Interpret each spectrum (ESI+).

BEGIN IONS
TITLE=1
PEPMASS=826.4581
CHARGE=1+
71.0498 50 C4H7O+
83.0497 19 C5H7O+
85.0289 100 C4H5O2+
111.0441 18 C6H7O2+
129.0547 68 C6H9O3+
141.0183 25 C6H5O4+
147.0652 34 C6H11O4+
157.0495 12 C7H9O4+
187.1480 14 C14H19+
189.1637 11 C14H21+
203.1789 20 C15H23+
217.1595 10 C15H21O+
235.1691 14 C15H23O2+
305.0872 11 C12H17O9+
405.3163 26 C29H41O+
413.3041 21 C27H41O3+
423.3256 56 C29H43O2+
425.3381 10
433.3082 11
441.3364 27 C29H45O3+
451.3205 37 C30H43O3+
469.3315 71 C30H45O4+
END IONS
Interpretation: Ion C42H68NO15+, likely [M+NH4]+ of C42H64O15; structure open. RT 7.1 min.

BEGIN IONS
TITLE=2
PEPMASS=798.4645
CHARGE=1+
97.0289 14 C5H5O2+
109.1010 9 C8H13+
115.0390 14 C5H7O3+
141.0182 19 C6H5O4+
159.0289 8 C6H7O5+
177.1641 17 C13H21+
184.0734 22 C9H12O4+•
189.1640 16 C14H21+
191.1796 9 C14H23+
201.1637 23 C15H21+
203.1793 34 C15H23+
207.1760 14
215.1785 10
235.1692 9 C15H23O2+
247.1680 12
249.1840 13
261.1858 12 C17H25O2+
334.9963 17
391.3344 22
409.3461 45 C29H45O+
437.3416 100 C30H45O2+
455.3518 38 C30H47O3+
END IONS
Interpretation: Ion C41H68NO14+, likely [M+NH4]+ of C41H64O14; structure open. RT 7.4 min.

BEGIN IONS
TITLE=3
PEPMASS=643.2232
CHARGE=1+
69.0341 4 C4H5O+
85.0291 5 C4H5O2+
97.0289 14 C5H5O2+
111.0444 7 C6H7O2+
115.0393 46 C5H7O3+
145.0281 6 C9H5O2+
175.0602 26 C7H11O5+
177.0547 100 C10H9O3+
END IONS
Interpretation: Ion formula C29H39O16+; adduct and structure open. Likely class: Cinnamic acids and derivatives. RT 6.8 min.

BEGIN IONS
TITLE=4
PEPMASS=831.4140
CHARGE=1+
187.0577 45 C6H12NaO5+
345.0791 100 C12H18NaO10+
509.3250 17
831.4128 41 C42H64NaO15+ precursor
END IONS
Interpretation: Ion C42H64NaO15+, likely [M+Na]+ of C42H64O15; structure open. RT 7.1 min.

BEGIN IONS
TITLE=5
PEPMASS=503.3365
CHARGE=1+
149.1325 6 C11H17+
163.1477 10 C12H19+
173.1325 15 C13H17+
175.1483 8 C13H19+
177.1634 10 C13H21+
187.1481 6 C14H19+
189.1277 9 C13H17O+
189.1640 12 C14H21+
191.1424 9 C13H19O+
201.1639 5 C15H21+
203.1794 100 C15H23+
205.1955 5 C15H25+
207.1383 8 C13H19O2+
219.1381 5 C14H19O2+
243.1743 7 C17H23O+
249.1848 9 C16H25O2+
393.3141 13 C28H41O+
395.3298 9 C28H43O+
411.3268 19 C28H43O2+ (loss of C2H4O4)
421.3097 9 C29H41O2+ (loss of CH6O4)
439.3213 37 C29H43O3+ (loss of CH2O2 + H2O)
457.3313 55 C29H45O4+ (loss of CH2O2)
END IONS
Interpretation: Ion formula C30H47O6+; adduct and structure open. RT 6.7 min.

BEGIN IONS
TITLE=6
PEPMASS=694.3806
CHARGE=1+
135.0804 8 C9H11O+
187.1481 13 C14H19+
201.1640 6 C15H21+
221.1536 7 C14H21O2+
235.1688 6 C15H23O2+
247.1693 12 C16H23O2+
261.1849 7 C17H25O2+
391.2990 19 C28H39O+
393.3146 6 C28H41O+
409.3097 59 C28H41O2+
411.3252 15 C28H43O2+
437.3045 36 C29H41O3+
455.3156 100 C29H43O4+
END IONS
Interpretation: Ion C36H56NO12+, likely [M+NH4]+ of C36H52O12; structure open. RT 6.8 min.

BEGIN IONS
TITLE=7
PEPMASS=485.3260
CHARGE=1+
133.1010 7 C10H13+
145.1010 7 C11H13+
159.1168 8 C12H15+
163.1481 10 C12H19+
173.1326 15 C13H17+
177.1640 14 C13H21+
187.1480 20 C14H19+
189.1276 7 C13H17O+
189.1637 32 C14H21+
199.1491 8 C15H19+
201.1642 19 C15H21+
203.1796 52 C15H23+
233.1537 9 C15H21O2+
235.1336 11 C14H19O3+
249.1847 7 C16H25O2+
313.2736 14 C19H37O3+
365.3210 6 C27H41+
393.3155 14 C28H41O+ (loss of C2H4O4)
395.3311 27 C28H43O+ (loss of C2H2O4)
421.3101 26 C29H41O2+ (loss of CH2O2 + H2O)
439.3203 100 C29H43O3+ (loss of CH2O2)
467.3180 10
END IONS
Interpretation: Ion formula C30H45O5+; adduct and structure open. RT 6.8 min.

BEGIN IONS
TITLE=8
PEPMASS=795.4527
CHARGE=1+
71.0499 11 C4H7O+
83.0497 18 C5H7O+
85.0290 44 C4H5O2+
111.0443 27 C6H7O2+
129.0547 24 C6H9O3+
141.0183 33 C6H5O4+
147.0654 14 C6H11O4+
149.1324 24 C11H17+
159.0290 13 C6H7O5+
175.1486 12 C13H19+
177.1636 15 C13H21+
189.1639 28 C14H21+
201.1638 20 C15H21+
203.1795 49 C15H23+
207.1752 15 C14H23O+
215.1797 13 C16H23+
305.0873 18
391.3365 20
397.3094 12
409.3460 49 C29H45O+
437.3415 100 C30H45O2+
455.3523 45 C30H47O3+
END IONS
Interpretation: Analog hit: alpha-Hederin | CC1OC(OC2C(OC3CCC4(C)C(CCC5(C)C4CC=C4C6CC(C)(C)CCC6(C(=O)O)CCC45C)C3(C)CO)OCC(O)C2O)C(O)C(O)C1O | [M+H]+ | delta +43.9898 | +CO2. Ion C42H67O14+, neutral C42H66O14. Most simply a carboxyl group added, position undetermined. Treat the relationship as a lead only. RT 7.0 min.

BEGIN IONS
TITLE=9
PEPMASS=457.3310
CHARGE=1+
95.0859 17 C7H11+
121.1015 15 C9H13+
149.1325 28 C11H17+
161.1325 16 C12H17+
163.1481 31 C12H19+
175.1481 21 C13H19+
177.1638 35 C13H21+
187.1481 52 C14H19+
189.1638 51 C14H21+
191.1431 18 C13H19O+
191.1795 12 C14H23+
201.1637 30 C15H21+
203.1794 100 C15H23+
205.1587 26 C14H21O+
235.1688 13
247.1693 14
375.3053 13 C28H39+ (loss of CH6O4)
393.3150 37 C28H41O+ (loss of CH2O2 + H2O)
411.3256 49 C28H43O2+ (loss of CH2O2)
421.3103 13 C29H41O2+ (loss of 2 H2O)
439.3205 20
457.3316 49 C29H45O4+ precursor
END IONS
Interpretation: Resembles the [M+H]+ spectrum of Maslinic acid (CC1(C)CCC2(C(=O)O)CCC3(C)C(=CCC4C5(C)CC(O)C(O)C(C)(C)C5CCC43C)C2C1, m/z 473.3625); the precursor differs by -CH4. Likely C29H44O4, observed as [M+H]+. The scaffold is a hypothesis. Co-elutes with scan 5, which gives this ion as a fragment: possibly formed in the source. RT 6.7 min.

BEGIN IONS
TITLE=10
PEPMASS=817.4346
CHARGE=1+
59.9178 5
59.9582 5
87.8616 5
91.0758 5 C4H11O2+
93.0533 6
173.0425 9 C5H10NaO5+
187.0577 33 C6H12NaO5+
199.0211 7 C6H8NaO6+
270.1442 6
331.0638 15 C11H16NaO10+
345.0792 100 C12H18NaO10+
386.8551 6
545.4548 6
747.5682 7
817.4250 32
END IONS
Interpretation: Ion formula C42H66NaO14+; adduct and structure open. RT 7.0 min.

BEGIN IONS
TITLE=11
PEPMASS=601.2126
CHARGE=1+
57.0343 8 C3H5O+
69.0342 5 C4H5O+
73.0291 25 C3H5O2+
83.0497 7 C5H7O+
85.0290 28 C4H5O2+
97.0288 19 C5H5O2+
111.0443 7 C6H7O2+
115.0392 20 C5H7O3+
129.0547 11 C6H9O3+
145.0282 5 C9H5O2+
177.0546 100 C10H9O3+
END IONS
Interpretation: Ion formula C27H37O15+; adduct and structure open. RT 6.8 min.

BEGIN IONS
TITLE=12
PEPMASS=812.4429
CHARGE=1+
115.0393 9 C5H7O3+
141.0182 13 C6H5O4+
177.0544 5 C10H9O3+
177.1636 7 C13H21+
187.1481 6 C14H19+
189.1638 6 C14H21+
203.1803 9 C15H23+
217.1584 5 C15H21O+
235.1692 8 C15H23O2+
247.1693 6 C16H23O2+
299.2377 7 C21H31O+
327.2313 5 C22H31O2+
405.3157 16 C29H41O+
413.3043 14 C27H41O3+
423.3256 50 C29H43O2+
425.3432 12
433.3110 11 C30H41O2+
441.3357 21 C29H45O3+
451.3206 38 C30H43O3+
469.3310 100 C30H45O4+
487.3402 6
747.5346 5
END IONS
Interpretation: Ion C41H66NO15+, likely [M+NH4]+ of C41H62O15; structure open. RT 7.0 min.

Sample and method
Organism or sample type: Celosia argentea
Mass spectrometer: Orbitrap Fusion
Study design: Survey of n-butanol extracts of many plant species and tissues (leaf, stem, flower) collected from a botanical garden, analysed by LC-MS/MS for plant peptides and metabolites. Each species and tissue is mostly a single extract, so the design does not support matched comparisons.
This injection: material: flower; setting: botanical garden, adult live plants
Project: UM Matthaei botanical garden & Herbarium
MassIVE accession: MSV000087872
